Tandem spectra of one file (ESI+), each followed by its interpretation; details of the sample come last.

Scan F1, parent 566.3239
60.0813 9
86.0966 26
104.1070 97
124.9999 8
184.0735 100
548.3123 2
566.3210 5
The ion is C28H50NNaO7P+. Likely class: Glycerophospholipids. RT = 5.8 min.
Assigned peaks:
60.0813 C3H10N+
86.0966 C5H12N+
104.1070 C5H14NO+
566.3210 C28H50NNaO7P+ precursor

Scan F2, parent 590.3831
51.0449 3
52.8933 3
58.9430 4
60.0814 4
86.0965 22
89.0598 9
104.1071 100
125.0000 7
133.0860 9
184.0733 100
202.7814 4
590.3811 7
The ion is C30H57NO8P+. Likely class: Glycerophospholipids. RT = 6.7 min.
Assigned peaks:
86.0965 C5H12N+
104.1071 C5H14NO+
125.0000 C2H6O4P+
184.0733 C5H15NO4P+
590.3811 C30H57NO8P+ precursor

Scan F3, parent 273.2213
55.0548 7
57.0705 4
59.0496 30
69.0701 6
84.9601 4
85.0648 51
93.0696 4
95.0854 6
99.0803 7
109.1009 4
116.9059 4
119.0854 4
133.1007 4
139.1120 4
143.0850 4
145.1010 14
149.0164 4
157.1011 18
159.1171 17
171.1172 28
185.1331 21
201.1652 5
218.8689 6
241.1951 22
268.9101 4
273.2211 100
The ion is C19H29O+. RT = 6.8 min.
Assigned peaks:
55.0548 C4H7+
57.0705 C4H9+
59.0496 C3H7O+
69.0701 C5H9+
85.0648 C5H9O+
93.0696 C7H9+
95.0854 C7H11+
99.0803 C6H11O+
109.1009 C8H13+
119.0854 C9H11+
133.1007 C10H13+
139.1120 C9H15O+
143.0850 C11H11+
145.1010 C11H13+
157.1011 C12H13+
159.1171 C12H15+
171.1172 C13H15+
185.1331 C14H17+
241.1951 C18H25+
273.2211 C19H29O+ precursor

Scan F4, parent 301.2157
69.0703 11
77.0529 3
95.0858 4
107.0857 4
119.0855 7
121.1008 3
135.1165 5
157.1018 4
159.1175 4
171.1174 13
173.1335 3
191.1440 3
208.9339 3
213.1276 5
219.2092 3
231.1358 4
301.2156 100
The ion is C20H29O2+. RT = 7.6 min.
Assigned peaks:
69.0703 C5H9+
95.0858 C7H11+
107.0857 C8H11+
119.0855 C9H11+
121.1008 C9H13+
135.1165 C10H15+
157.1018 C12H13+
159.1175 C12H15+
171.1174 C13H15+
173.1335 C13H17+
191.1440 C13H19O+
213.1276 C15H17O+
301.2156 C20H29O2+ precursor

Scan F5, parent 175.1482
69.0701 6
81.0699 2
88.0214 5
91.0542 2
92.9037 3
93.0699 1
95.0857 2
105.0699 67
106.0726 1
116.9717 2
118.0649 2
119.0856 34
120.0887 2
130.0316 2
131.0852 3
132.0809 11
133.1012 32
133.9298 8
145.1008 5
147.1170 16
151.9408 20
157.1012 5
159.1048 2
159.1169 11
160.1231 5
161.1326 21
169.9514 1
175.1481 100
The ion is C13H19+. RT = 7.6 min.
Assigned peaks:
69.0701 C5H9+
105.0699 C8H9+
119.0856 C9H11+
133.1012 C10H13+
145.1008 C11H13+
147.1170 C11H15+
159.1169 C12H15+
161.1326 C12H17+
175.1481 C13H19+ precursor

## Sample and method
Organism: Mus musculus
Acquired on: Q Exactive
Sample: method: reverse phase C18, positive ESI, Q Exactive; extract: methanol-water (1:1); material: liver
Project: ABX 3D Mouse Plates 1-16
